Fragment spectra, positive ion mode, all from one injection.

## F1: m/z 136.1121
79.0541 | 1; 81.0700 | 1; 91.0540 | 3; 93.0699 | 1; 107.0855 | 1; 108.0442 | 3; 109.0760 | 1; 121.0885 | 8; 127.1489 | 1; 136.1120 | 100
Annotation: Composition C9H14N+; not identified further. Observed at 3.6 min.
Annotated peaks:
  m/z 79.0541 C6H7+ (loss of C3H7N)
  m/z 81.0700 C6H9+ (loss of C3H5N)
  m/z 91.0540 C7H7+ (loss of C2H7N)
  m/z 93.0699 C7H9+ (loss of C2H5N)
  m/z 107.0855 C8H11+ (loss of CH3N)
  m/z 121.0885 C8H11N+•
  m/z 136.1120 C9H14N+ precursor

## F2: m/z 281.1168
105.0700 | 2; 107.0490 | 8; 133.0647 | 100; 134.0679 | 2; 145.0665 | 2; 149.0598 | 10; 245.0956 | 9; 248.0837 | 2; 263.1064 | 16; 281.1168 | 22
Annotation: Composition C18H17O3+; not identified further. Likely class: Furanoid lignans. Observed at 3.6 min.
Possible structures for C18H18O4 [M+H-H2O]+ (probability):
  Enterolactone, O=C1OCC(Cc2cccc(O)c2)C1Cc1cccc(O)c1: 0.30
  none of these: 0.70
Annotated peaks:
  m/z 107.0490 C7H7O+
  m/z 133.0647 C9H9O+
  m/z 149.0598 C9H9O2+
  m/z 245.0956 C18H13O+ (loss of 2 H2O)
  m/z 263.1064 C18H15O2+ (loss of H2O)
  m/z 281.1168 C18H17O3+ precursor

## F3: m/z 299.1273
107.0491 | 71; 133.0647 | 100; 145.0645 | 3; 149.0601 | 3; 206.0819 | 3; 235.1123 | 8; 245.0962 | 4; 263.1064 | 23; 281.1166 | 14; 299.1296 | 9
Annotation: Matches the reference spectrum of Enterolactone. Formula C18H18O4, ion [M+H]+, structure O=C1OCC(Cc2cccc(O)c2)C1Cc1cccc(O)c1. Observed at 3.6 min.
Annotated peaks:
  m/z 107.0491 C7H7O+
  m/z 133.0647 C9H9O+
  m/z 145.0645 C10H9O+
  m/z 149.0601 C9H9O2+
  m/z 235.1123 C17H15O+ (loss of CH2O2 + H2O)
  m/z 245.0962 C18H13O+ (loss of 3 H2O)
  m/z 263.1064 C18H15O2+ (loss of 2 H2O)
  m/z 281.1166 C18H17O3+ (loss of H2O)
  m/z 299.1296 C18H19O4+ precursor

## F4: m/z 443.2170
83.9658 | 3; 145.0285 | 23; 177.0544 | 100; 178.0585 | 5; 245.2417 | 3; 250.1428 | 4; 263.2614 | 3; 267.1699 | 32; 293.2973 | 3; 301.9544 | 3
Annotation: Composition C24H31N2O6+; not identified further. Observed at 3.6 min.
Annotated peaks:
  m/z 145.0285 C9H5O2+
  m/z 177.0544 C10H9O3+
  m/z 250.1428 C14H20NO3+
  m/z 267.1699 C14H23N2O3+

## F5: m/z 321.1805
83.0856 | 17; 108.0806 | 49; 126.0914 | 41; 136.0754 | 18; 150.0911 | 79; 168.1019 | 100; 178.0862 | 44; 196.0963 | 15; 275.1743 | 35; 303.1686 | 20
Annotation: Likely formula C17H24N2O4 ([M+H]+, ion C17H25N2O4+). Observed at 3.7 min.
Annotated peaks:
  m/z 83.0856 C6H11+
  m/z 108.0806 C7H10N+
  m/z 126.0914 C7H12NO+
  m/z 136.0754 C8H10NO+
  m/z 150.0911 C9H12NO+
  m/z 168.1019 C9H14NO2+
  m/z 178.0862 C10H12NO2+
  m/z 196.0963 C10H14NO3+
  m/z 275.1743 C16H23N2O2+ (loss of CH2O2)

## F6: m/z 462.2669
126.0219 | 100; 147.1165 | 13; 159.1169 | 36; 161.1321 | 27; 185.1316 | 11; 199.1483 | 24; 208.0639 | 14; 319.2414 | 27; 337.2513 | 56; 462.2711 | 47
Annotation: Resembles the [M+H-2H2O]+ spectrum of taurohyocholic acid (CC(CCC(=O)NCCS(=O)(=O)O)C1CCC2C3C(O)C(O)C4CC(O)CCC4(C)C3CCC12C, m/z 480.2778); the precursor differs by -H2O. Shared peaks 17, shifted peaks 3. Ion formula C26H40NO4S+. The link is tentative. Observed at 3.7 min.
Annotated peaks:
  m/z 126.0219 C2H8NO3S+
  m/z 147.1165 C11H15+
  m/z 159.1169 C12H15+
  m/z 161.1321 C12H17+
  m/z 185.1316 C14H17+
  m/z 199.1483 C15H19+
  m/z 208.0639 C7H14NO4S+
  m/z 319.2414 C24H31+
  m/z 337.2513 C24H33O+
  m/z 462.2711 C26H40NO4S+ precursor

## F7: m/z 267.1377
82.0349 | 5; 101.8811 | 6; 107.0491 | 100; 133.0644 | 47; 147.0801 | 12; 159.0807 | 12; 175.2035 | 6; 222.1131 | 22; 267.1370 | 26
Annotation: Composition C18H19O2+; not identified further. Observed at 3.7 min.
Annotated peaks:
  m/z 107.0491 C7H7O+
  m/z 133.0644 C9H9O+
  m/z 147.0801 C10H11O+
  m/z 159.0807 C11H11O+
  m/z 267.1370 C18H19O2+ precursor

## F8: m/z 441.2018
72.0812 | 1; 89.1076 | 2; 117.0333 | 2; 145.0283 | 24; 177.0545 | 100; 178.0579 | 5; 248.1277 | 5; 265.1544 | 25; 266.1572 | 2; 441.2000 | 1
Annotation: C24H28N2O6, seen as [M+H]+. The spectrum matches Diferuloyl putrescine, COc1cc(C=CC(=O)NCCCCNC(=O)C=Cc2ccc(O)c(OC)c2)ccc1O (MSI level 2). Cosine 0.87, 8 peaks. Observed at 3.8 min.
Annotated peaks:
  m/z 117.0333 C8H5O+
  m/z 145.0283 C9H5O2+
  m/z 177.0545 C10H9O3+ feruloyl acylium
  m/z 248.1277 C14H18NO3+
  m/z 265.1544 C14H21N2O3+
  m/z 441.2000 C24H29N2O6+ precursor

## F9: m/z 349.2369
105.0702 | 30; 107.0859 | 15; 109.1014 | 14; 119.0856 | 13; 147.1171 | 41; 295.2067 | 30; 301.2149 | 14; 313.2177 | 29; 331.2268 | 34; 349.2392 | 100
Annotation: No confident match or formula. Observed at 3.8 min.

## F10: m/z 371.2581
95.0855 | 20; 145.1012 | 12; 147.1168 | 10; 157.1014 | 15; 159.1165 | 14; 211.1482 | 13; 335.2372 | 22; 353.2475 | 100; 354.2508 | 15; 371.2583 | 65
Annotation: Composition C24H35O3+; not identified further. Likely class: Steroids and steroid derivatives. Observed at 3.9 min.
Annotated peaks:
  m/z 95.0855 C7H11+
  m/z 145.1012 C11H13+
  m/z 147.1168 C11H15+
  m/z 157.1014 C12H13+
  m/z 159.1165 C12H15+
  m/z 211.1482 C16H19+
  m/z 335.2372 C24H31O+ (loss of 2 H2O)
  m/z 353.2475 C24H33O2+ (loss of H2O)
  m/z 371.2583 C24H35O3+ precursor

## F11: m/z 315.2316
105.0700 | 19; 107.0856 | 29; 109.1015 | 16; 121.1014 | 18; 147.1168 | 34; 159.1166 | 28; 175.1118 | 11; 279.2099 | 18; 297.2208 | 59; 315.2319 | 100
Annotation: Composition C21H31O2+; not identified further. Observed at 4.0 min.
Annotated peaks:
  m/z 105.0700 C8H9+
  m/z 107.0856 C8H11+
  m/z 109.1015 C8H13+
  m/z 121.1014 C9H13+
  m/z 147.1168 C11H15+
  m/z 159.1166 C12H15+
  m/z 175.1118 C12H15O+
  m/z 279.2099 C21H27+ (loss of 2 H2O)
  m/z 297.2208 C21H29O+ (loss of H2O)
  m/z 315.2319 C21H31O2+ precursor

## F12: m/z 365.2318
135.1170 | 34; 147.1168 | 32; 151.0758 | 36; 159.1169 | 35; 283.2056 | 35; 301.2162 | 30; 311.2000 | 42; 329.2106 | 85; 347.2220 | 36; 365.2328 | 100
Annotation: Level 3: related to the [M+H]+ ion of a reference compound, CC(CCC(=O)O)C1CCC2C3C(=O)C(O)C4CC(O)CCC4(C)C3CCC12C, with -C3H6 (-42.0470 Da). (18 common, 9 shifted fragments) Likely C21H32O5, observed as [M+H]+. Treat the relationship as a lead only. Observed at 4.0 min.
Annotated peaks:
  m/z 135.1170 C10H15+
  m/z 147.1168 C11H15+
  m/z 151.0758 C9H11O2+
  m/z 159.1169 C12H15+
  m/z 283.2056 C20H27O+ (loss of CH6O4)
  m/z 301.2162 C20H29O2+ (loss of CH2O2 + H2O)
  m/z 311.2000 C21H27O2+ (loss of 3 H2O)
  m/z 329.2106 C21H29O3+ (loss of 2 H2O)
  m/z 347.2220 C21H31O4+ (loss of H2O)
  m/z 365.2328 C21H33O5+ precursor

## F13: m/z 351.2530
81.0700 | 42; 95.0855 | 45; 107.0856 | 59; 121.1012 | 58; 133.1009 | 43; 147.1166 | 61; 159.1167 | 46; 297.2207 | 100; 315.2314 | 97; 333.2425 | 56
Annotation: Likely formula C21H34O4 ([M+H]+, ion C21H35O4+). Likely class: Steroids and steroid derivatives. Observed at 4.0 min.
Possible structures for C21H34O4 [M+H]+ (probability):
  3alpha,20alpha,21-Trihydroxy-5beta-pregnane-11-one, CC12CC(=O)C3C(CCC4CC(O)CCC43C)C1CCC2C(O)CO: 0.30
  Pregnanetriolone, CC(O)C1(O)CCC2C3CCC4CC(O)CCC4(C)C3C(=O)CC21C: 0.07
  none of these: 0.63
Annotated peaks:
  m/z 81.0700 C6H9+
  m/z 95.0855 C7H11+
  m/z 107.0856 C8H11+
  m/z 121.1012 C9H13+
  m/z 133.1009 C10H13+
  m/z 147.1166 C11H15+
  m/z 159.1167 C12H15+
  m/z 297.2207 C21H29O+ (loss of 3 H2O)
  m/z 315.2314 C21H31O2+ (loss of 2 H2O)
  m/z 333.2425 C21H33O3+ (loss of H2O)

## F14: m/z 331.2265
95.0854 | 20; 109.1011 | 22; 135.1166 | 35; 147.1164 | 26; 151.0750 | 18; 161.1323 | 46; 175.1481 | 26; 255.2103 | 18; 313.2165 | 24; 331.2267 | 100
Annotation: Composition C21H31O3+; not identified further. Likely class: Steroids and steroid derivatives. Observed at 4.0 min.
Annotated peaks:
  m/z 95.0854 C7H11+
  m/z 109.1011 C8H13+
  m/z 135.1166 C10H15+
  m/z 147.1164 C11H15+
  m/z 151.0750 C9H11O2+
  m/z 161.1323 C12H17+
  m/z 175.1481 C13H19+
  m/z 255.2103 C19H27+ (loss of C2H4O3)
  m/z 313.2165 C21H29O2+ (loss of H2O)
  m/z 331.2267 C21H31O3+ precursor

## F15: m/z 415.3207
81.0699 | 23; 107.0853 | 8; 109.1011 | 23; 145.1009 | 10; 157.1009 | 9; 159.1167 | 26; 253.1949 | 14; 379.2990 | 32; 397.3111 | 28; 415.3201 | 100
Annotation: Composition C27H43O3+; not identified further. Likely class: Steroids and steroid derivatives. Observed at 4.0 min.
Annotated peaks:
  m/z 81.0699 C6H9+
  m/z 107.0853 C8H11+
  m/z 109.1011 C8H13+
  m/z 145.1009 C11H13+
  m/z 157.1009 C12H13+
  m/z 159.1167 C12H15+
  m/z 253.1949 C19H25+
  m/z 379.2990 C27H39O+ (loss of 2 H2O)
  m/z 397.3111 C27H41O2+ (loss of H2O)
  m/z 415.3201 C27H43O3+ precursor

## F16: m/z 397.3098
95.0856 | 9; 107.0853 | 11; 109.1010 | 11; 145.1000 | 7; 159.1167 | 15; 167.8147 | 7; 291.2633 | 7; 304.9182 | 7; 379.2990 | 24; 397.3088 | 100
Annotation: Composition C27H41O2+; not identified further. Observed at 4.0 min.
Possible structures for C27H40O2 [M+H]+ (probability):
  C=C1CCC(O)CC1=CC=C1CCCC2(C)C(C(C)CC=CC(C)(C)O)=CCC12: 0.13
  C=C(C)C(=O)CCC(C)C1CCC2C(=CC=C3CC(O)CCC3=C)CCCC21C: 0.10
  C=C1C(=CC=C2CCCC3(C)C2CCC3C(C)C=CC(O)C2CC2)CCCC1O: 0.07
  C=C1CCC(O)CC1=CC=C1CCCC2C1CCC2C(C)C=CC(C)(O)C(=C)C: 0.07
  none of these: 0.63
Annotated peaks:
  m/z 95.0856 C7H11+
  m/z 107.0853 C8H11+
  m/z 109.1010 C8H13+
  m/z 159.1167 C12H15+
  m/z 379.2990 C27H39O+ (loss of H2O)
  m/z 397.3088 C27H41O2+ precursor

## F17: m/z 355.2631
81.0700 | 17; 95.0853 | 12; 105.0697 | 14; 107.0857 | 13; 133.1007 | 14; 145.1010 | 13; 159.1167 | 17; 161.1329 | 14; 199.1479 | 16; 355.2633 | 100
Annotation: Composition C24H35O2+; not identified further. Likely class: Steroids and steroid derivatives. Observed at 4.0 min.
Possible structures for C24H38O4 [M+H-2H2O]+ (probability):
  Apocholic acid, CC(CCC(=O)O)C1CCC2=C3CCC4CC(O)CCC4(C)C3CC(O)C21C: 0.07
  3a,7k-chenodeoxy-cholic-acid, CC(CCC(=O)O)C1CCC2C3C(=O)CC4CC(O)CCC4(C)C3CCC12C: 0.04
  none of these: 0.89
Annotated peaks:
  m/z 81.0700 C6H9+
  m/z 95.0853 C7H11+
  m/z 105.0697 C8H9+
  m/z 107.0857 C8H11+
  m/z 133.1007 C10H13+
  m/z 145.1010 C11H13+
  m/z 159.1167 C12H15+
  m/z 161.1329 C12H17+
  m/z 199.1479 C15H19+
  m/z 355.2633 C24H35O2+ precursor

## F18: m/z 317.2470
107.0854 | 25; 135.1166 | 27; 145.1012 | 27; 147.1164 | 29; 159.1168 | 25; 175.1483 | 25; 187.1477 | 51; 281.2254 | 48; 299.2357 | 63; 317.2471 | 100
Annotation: Likely formula C21H32O2 ([M+H]+, ion C21H33O2+). Observed at 4.0 min.
Possible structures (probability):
  CC(=O)C1=CCC2C3CCC4CC(O)CCC4(C)C3CCC12C as [M+H]+: 0.23
  CC(=O)C1(O)CCC2C3CCC4CC(O)CCC4(C)C3CCC21C as [M+H-H2O]+: 0.05
  3alpha,12alpha-Dihydroxy-5beta-pregnan-20-one, CC(=O)C1CCC2C3CCC4CC(O)CCC4(C)C3CC(O)C12C as [M+H-H2O]+: 0.03
  none of these: 0.69
Annotated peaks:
  m/z 107.0854 C8H11+
  m/z 135.1166 C10H15+
  m/z 145.1012 C11H13+
  m/z 147.1164 C11H15+
  m/z 159.1168 C12H15+
  m/z 175.1483 C13H19+
  m/z 187.1477 C14H19+
  m/z 281.2254 C21H29+ (loss of 2 H2O)
  m/z 299.2357 C21H31O+ (loss of H2O)
  m/z 317.2471 C21H33O2+ precursor

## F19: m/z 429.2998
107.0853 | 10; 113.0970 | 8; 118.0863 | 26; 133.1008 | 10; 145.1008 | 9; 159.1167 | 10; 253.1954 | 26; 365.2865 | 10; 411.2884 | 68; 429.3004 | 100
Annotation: Composition C27H41O4+; not identified further. Observed at 4.1 min.
Possible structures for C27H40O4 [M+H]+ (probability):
  17(20)-Dehydrocryptogenin, CC(C(=O)CCC(C)CO)=C1C(=O)CC2C3CC=C4CC(O)CCC4(C)C3CCC12C: 0.17
  none of these: 0.83
Annotated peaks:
  m/z 107.0853 C8H11+
  m/z 133.1008 C10H13+
  m/z 145.1008 C11H13+
  m/z 159.1167 C12H15+
  m/z 253.1954 C19H25+
  m/z 411.2884 C27H39O3+ (loss of H2O)
  m/z 429.3004 C27H41O4+ precursor

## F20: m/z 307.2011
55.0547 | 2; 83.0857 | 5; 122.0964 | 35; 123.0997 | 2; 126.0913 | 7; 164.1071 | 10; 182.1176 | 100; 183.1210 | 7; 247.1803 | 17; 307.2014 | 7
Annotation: Ion formula probably C17H27N2O3+. Observed at 4.1 min.
Annotated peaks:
  m/z 83.0857 C6H11+
  m/z 122.0964 C8H12N+
  m/z 126.0913 C7H12NO+
  m/z 164.1071 C10H14NO+
  m/z 182.1176 C10H16NO2+
  m/z 247.1803 C15H23N2O+ (loss of C2H4O2)
  m/z 307.2014 C17H27N2O3+ precursor

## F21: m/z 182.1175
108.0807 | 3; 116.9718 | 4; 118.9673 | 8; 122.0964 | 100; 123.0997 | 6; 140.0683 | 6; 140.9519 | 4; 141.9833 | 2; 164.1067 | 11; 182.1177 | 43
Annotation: Likely formula C10H15NO2 ([M+H]+, ion C10H16NO2+). Observed at 4.1 min.
Annotated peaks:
  m/z 122.0964 C8H12N+ (loss of C2H4O2)
  m/z 164.1067 C10H14NO+ (loss of H2O)
  m/z 182.1177 C10H16NO2+ precursor

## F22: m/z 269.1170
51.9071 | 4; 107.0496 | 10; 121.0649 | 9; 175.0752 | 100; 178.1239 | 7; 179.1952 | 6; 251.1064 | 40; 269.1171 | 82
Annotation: Composition C17H17O3+; not identified further. Observed at 4.1 min.
Possible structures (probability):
  Diphenolic acid, CC(CCC(=O)O)(c1ccc(O)cc1)c1ccc(O)cc1 as [M+H-H2O]+: 0.29
  CC(=O)C(=Cc1ccc(O)cc1)Cc1ccc(O)cc1 as [M+H]+: 0.06
  none of these: 0.65
Annotated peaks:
  m/z 107.0496 C7H7O+
  m/z 121.0649 C8H9O+
  m/z 175.0752 C11H11O2+ (loss of C6H6O)
  m/z 251.1064 C17H15O2+ (loss of H2O)
  m/z 269.1171 C17H17O3+ precursor

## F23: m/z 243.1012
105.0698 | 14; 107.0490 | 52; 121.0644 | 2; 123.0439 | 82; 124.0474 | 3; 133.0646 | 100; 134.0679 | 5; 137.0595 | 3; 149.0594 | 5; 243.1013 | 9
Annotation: Equol, C15H14O3, [M+H]+, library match (level 2). SMILES Oc1ccc(C2COc3cc(O)ccc3C2)cc1. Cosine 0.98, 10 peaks. Observed at 4.2 min.
Annotated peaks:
  m/z 105.0698 C8H9+
  m/z 107.0490 C7H7O+ hydroxybenzyl
  m/z 121.0644 C8H9O+
  m/z 123.0439 C7H7O2+
  m/z 133.0646 C9H9O+
  m/z 137.0595 C8H9O2+
  m/z 149.0594 C9H9O2+ (loss of C6H6O)
  m/z 243.1013 C15H15O3+ precursor

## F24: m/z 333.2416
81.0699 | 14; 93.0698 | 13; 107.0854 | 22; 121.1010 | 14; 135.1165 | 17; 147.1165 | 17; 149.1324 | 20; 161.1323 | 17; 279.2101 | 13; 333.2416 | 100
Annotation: Likely formula C21H32O3 ([M+H]+, ion C21H33O3+). Likely class: Steroids and steroid derivatives. Observed at 4.2 min.
Possible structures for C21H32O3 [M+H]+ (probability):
  CC12CCC3C(CCC4CC(O)CCC43C)C1CC=C2C(=O)CO (in silico): 0.10
  Alfaxalone, CC(=O)C1CCC2C3CCC4CC(O)CCC4(C)C3C(=O)CC12C: 0.07
  CC(=O)C1=CC(O)C2C3CCC4CC(O)CCC4(C)C3CCC12C: 0.06
  CC(=O)C1CC2C3CCC4CC(O)CCC4(C)C3CCC2(C)C1=O: 0.04
  CC(=O)C12OC1CC1C3CCC4CC(O)CCC4(C)C3CCC12C: 0.03
  none of these: 0.70
Annotated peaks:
  m/z 81.0699 C6H9+
  m/z 93.0698 C7H9+
  m/z 107.0854 C8H11+
  m/z 121.1010 C9H13+
  m/z 135.1165 C10H15+
  m/z 147.1165 C11H15+
  m/z 149.1324 C11H17+
  m/z 161.1323 C12H17+
  m/z 279.2101 C21H27+ (loss of 3 H2O)
  m/z 333.2416 C21H33O3+ precursor

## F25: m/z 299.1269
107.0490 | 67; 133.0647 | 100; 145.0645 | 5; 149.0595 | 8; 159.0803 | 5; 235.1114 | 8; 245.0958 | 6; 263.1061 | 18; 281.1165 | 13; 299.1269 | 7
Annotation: Neutral formula C18H18O4 ([M+H]+); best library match Enterolactone, SMILES O=C1OCC(Cc2cccc(O)c2)C1Cc1cccc(O)c1. Class: Lignans, neolignans and related compounds > Furanoid lignans. Observed at 4.3 min.
Annotated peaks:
  m/z 107.0490 C7H7O+
  m/z 133.0647 C9H9O+
  m/z 145.0645 C10H9O+
  m/z 149.0595 C9H9O2+
  m/z 159.0803 C11H11O+
  m/z 235.1114 C17H15O+ (loss of CH2O2 + H2O)
  m/z 245.0958 C18H13O+ (loss of 3 H2O)
  m/z 263.1061 C18H15O2+ (loss of 2 H2O)
  m/z 281.1165 C18H17O3+ (loss of H2O)
  m/z 299.1269 C18H19O4+ precursor

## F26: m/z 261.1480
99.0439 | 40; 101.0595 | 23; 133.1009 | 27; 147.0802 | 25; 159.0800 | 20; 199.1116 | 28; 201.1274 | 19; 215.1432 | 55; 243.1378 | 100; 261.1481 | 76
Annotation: Likely formula C16H20O3 ([M+H]+, ion C16H21O3+). Observed at 4.3 min.
Possible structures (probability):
  CC(O)C=CC1C=CC(=O)C1=CCCCCCC(=O)O as [M+H-H2O]+: 0.07
  CC=CCC1C=CC(=O)C1=CCC1CCCC(=O)O1 as [M+H]+: 0.05
  none of these: 0.88
Annotated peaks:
  m/z 99.0439 C5H7O2+
  m/z 101.0595 C5H9O2+
  m/z 133.1009 C10H13+
  m/z 147.0802 C10H11O+
  m/z 159.0800 C11H11O+
  m/z 199.1116 C14H15O+ (loss of C2H6O2)
  m/z 201.1274 C14H17O+ (loss of C2H4O2)
  m/z 215.1432 C15H19O+ (loss of CH2O2)
  m/z 243.1378 C16H19O2+ (loss of H2O)
  m/z 261.1481 C16H21O3+ precursor

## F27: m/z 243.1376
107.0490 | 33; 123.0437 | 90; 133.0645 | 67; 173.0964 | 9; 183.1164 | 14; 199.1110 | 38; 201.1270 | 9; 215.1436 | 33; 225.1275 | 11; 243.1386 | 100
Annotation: Composition C16H19O2+; not identified further. Observed at 4.3 min.
Annotated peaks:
  m/z 107.0490 C7H7O+
  m/z 123.0437 C7H7O2+
  m/z 133.0645 C9H9O+
  m/z 173.0964 C12H13O+ (loss of C4H6O)
  m/z 183.1164 C14H15+ (loss of C2H4O2)
  m/z 199.1110 C14H15O+ (loss of C2H4O)
  m/z 201.1270 C14H17O+ (loss of C2H2O)
  m/z 215.1436 C15H19O+ (loss of CO)
  m/z 225.1275 C16H17O+ (loss of H2O)
  m/z 243.1386 C16H19O2+ precursor

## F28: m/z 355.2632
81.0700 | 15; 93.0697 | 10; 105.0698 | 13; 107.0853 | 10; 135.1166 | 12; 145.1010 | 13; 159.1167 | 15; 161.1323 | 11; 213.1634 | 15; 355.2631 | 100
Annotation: Composition C24H35O2+; not identified further. Likely class: Steroids and steroid derivatives. Observed at 4.4 min.
Annotated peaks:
  m/z 81.0700 C6H9+
  m/z 93.0697 C7H9+
  m/z 105.0698 C8H9+
  m/z 107.0853 C8H11+
  m/z 135.1166 C10H15+
  m/z 145.1010 C11H13+
  m/z 159.1167 C12H15+
  m/z 161.1323 C12H17+
  m/z 213.1634 C16H21+
  m/z 355.2631 C24H35O2+ precursor

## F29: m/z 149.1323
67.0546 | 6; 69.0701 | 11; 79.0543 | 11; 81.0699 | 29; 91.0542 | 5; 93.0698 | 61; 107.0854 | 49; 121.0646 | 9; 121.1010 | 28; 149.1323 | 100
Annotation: Composition C11H17+; not identified further. Observed at 4.4 min.
Annotated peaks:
  m/z 67.0546 C5H7+ (loss of C6H10)
  m/z 69.0701 C5H9+ (loss of C6H8)
  m/z 79.0543 C6H7+ (loss of C5H10)
  m/z 81.0699 C6H9+ (loss of C5H8)
  m/z 91.0542 C7H7+ (loss of C4H10)
  m/z 93.0698 C7H9+ (loss of C4H8)
  m/z 107.0854 C8H11+ (loss of C3H6)
  m/z 121.1010 C9H13+ (loss of C2H4)
  m/z 149.1323 C11H17+ precursor

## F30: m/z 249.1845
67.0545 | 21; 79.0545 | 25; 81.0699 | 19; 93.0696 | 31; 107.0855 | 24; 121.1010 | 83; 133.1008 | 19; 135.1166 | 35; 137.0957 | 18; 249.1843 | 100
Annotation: Composition C16H25O2+; not identified further. Observed at 4.5 min.
Annotated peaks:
  m/z 67.0545 C5H7+
  m/z 79.0545 C6H7+
  m/z 81.0699 C6H9+
  m/z 93.0696 C7H9+
  m/z 107.0855 C8H11+
  m/z 121.1010 C9H13+
  m/z 133.1008 C10H13+
  m/z 135.1166 C10H15+
  m/z 137.0957 C9H13O+
  m/z 249.1843 C16H25O2+ precursor

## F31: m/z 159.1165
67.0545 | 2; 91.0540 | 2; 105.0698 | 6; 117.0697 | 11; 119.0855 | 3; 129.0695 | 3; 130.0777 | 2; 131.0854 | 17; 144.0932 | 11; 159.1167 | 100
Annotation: Composition C12H15+; not identified further. Observed at 4.5 min.
Annotated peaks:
  m/z 67.0545 C5H7+ (loss of C7H8)
  m/z 91.0540 C7H7+ (loss of C5H8)
  m/z 105.0698 C8H9+ (loss of C4H6)
  m/z 117.0697 C9H9+ (loss of C3H6)
  m/z 119.0855 C9H11+ (loss of C3H4)
  m/z 129.0695 C10H9+ (loss of C2H6)
  m/z 130.0777 C10H10+•
  m/z 131.0854 C10H11+ (loss of C2H4)
  m/z 144.0932 C11H12+•
  m/z 159.1167 C12H15+ precursor

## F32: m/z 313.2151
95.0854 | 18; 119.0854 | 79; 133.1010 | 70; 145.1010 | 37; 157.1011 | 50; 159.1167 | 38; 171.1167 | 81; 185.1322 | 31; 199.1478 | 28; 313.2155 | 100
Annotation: Ion formula probably C21H29O2+. Observed at 4.5 min.
Annotated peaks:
  m/z 95.0854 C7H11+
  m/z 119.0854 C9H11+
  m/z 133.1010 C10H13+
  m/z 145.1010 C11H13+
  m/z 157.1011 C12H13+
  m/z 159.1167 C12H15+
  m/z 171.1167 C13H15+
  m/z 185.1322 C14H17+
  m/z 199.1478 C15H19+
  m/z 313.2155 C21H29O2+ precursor

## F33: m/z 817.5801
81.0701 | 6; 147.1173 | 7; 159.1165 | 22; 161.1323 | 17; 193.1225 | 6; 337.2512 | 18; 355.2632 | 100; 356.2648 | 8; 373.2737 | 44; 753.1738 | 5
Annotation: Composition C48H81O10+; not identified further. Likely class: Steroids and steroid derivatives. Observed at 4.5 min.
Possible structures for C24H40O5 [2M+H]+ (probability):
  Muricholic acid, CC(CCC(=O)O)C1CCC2C3C(O)C(O)C4CC(O)CCC4(C)C3CCC12C: 0.30
  3a,4b,7a-trihydroxy-5b-cholanoic acid, CC(CCC(=O)O)C1CCC2C3C(O)CC4C(O)C(O)CCC4(C)C3CCC12C: 0.03
  none of these: 0.67
Annotated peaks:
  m/z 81.0701 C6H9+
  m/z 147.1173 C11H15+
  m/z 159.1165 C12H15+
  m/z 161.1323 C12H17+
  m/z 193.1225 C12H17O2+
  m/z 337.2512 C24H33O+
  m/z 355.2632 C24H35O2+
  m/z 373.2737 C24H37O3+

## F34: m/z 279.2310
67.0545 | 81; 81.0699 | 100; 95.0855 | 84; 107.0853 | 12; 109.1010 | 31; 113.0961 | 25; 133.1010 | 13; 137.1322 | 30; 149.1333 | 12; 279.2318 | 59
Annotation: Composition C18H31O2+; not identified further. Likely class: Fatty Acyls. Observed at 4.6 min.
Annotated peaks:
  m/z 67.0545 C5H7+
  m/z 81.0699 C6H9+
  m/z 95.0855 C7H11+
  m/z 107.0853 C8H11+
  m/z 109.1010 C8H13+
  m/z 113.0961 C7H13O+
  m/z 133.1010 C10H13+
  m/z 137.1322 C10H17+
  m/z 149.1333 C11H17+
  m/z 279.2318 C18H31O2+ precursor

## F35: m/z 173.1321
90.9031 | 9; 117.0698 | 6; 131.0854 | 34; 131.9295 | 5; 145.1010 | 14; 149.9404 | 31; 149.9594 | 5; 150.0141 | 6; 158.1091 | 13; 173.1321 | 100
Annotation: Composition C13H17+; not identified further. Observed at 4.6 min.
Possible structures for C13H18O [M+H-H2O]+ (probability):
  4,6,7-trimethyl-1,2,3,4-tetrahydronaphthalen-1-ol, Cc1cc2c(cc1C)C(O)CCC2C: 0.10
  2,2,4,7-tetramethyl-1,3-dihydroinden-1-ol, Cc1ccc(C)c2c1CC(C)(C)C2O: 0.04
  none of these: 0.86
Annotated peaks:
  m/z 117.0698 C9H9+ (loss of C4H8)
  m/z 131.0854 C10H11+ (loss of C3H6)
  m/z 145.1010 C11H13+ (loss of C2H4)
  m/z 158.1091 C12H14+•
  m/z 173.1321 C13H17+ precursor

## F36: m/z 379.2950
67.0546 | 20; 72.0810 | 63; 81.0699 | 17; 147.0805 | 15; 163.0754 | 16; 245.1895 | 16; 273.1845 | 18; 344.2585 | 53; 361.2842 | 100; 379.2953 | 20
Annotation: Likely formula C22H38N2O3 ([M+H]+, ion C22H39N2O3+). Observed at 4.6 min.
Annotated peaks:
  m/z 67.0546 C5H7+
  m/z 72.0810 C4H10N+
  m/z 81.0699 C6H9+
  m/z 147.0805 C10H11O+
  m/z 163.0754 C10H11O2+
  m/z 245.1895 C17H25O+
  m/z 344.2585 C22H34NO2+ (loss of H2O + NH3)
  m/z 361.2842 C22H37N2O2+ (loss of H2O)
  m/z 379.2953 C22H39N2O3+ precursor

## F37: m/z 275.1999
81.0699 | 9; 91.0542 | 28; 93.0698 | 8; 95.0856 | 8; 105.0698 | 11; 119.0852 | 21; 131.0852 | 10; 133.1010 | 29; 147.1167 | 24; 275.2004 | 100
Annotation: Composition C18H27O2+; not identified further. Observed at 4.7 min.
Annotated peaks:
  m/z 81.0699 C6H9+
  m/z 91.0542 C7H7+
  m/z 93.0698 C7H9+
  m/z 95.0856 C7H11+
  m/z 105.0698 C8H9+
  m/z 119.0852 C9H11+
  m/z 131.0852 C10H11+
  m/z 133.1010 C10H13+
  m/z 147.1167 C11H15+
  m/z 275.2004 C18H27O2+ precursor

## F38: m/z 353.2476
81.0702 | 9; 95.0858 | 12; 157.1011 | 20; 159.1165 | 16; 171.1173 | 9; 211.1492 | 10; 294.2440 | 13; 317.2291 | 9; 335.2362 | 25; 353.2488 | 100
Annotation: Composition C24H33O2+; not identified further. Observed at 4.9 min.
Annotated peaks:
  m/z 81.0702 C6H9+
  m/z 95.0858 C7H11+
  m/z 157.1011 C12H13+
  m/z 159.1165 C12H15+
  m/z 171.1173 C13H15+
  m/z 335.2362 C24H31O+ (loss of H2O)
  m/z 353.2488 C24H33O2+ precursor

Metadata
Sample origin: Rattus
Instrument: Q Exactive
Preparation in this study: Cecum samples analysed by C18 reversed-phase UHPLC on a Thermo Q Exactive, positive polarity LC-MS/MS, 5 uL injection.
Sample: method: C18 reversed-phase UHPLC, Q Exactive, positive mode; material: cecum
Title: SEED - Rat Cecum
MassIVE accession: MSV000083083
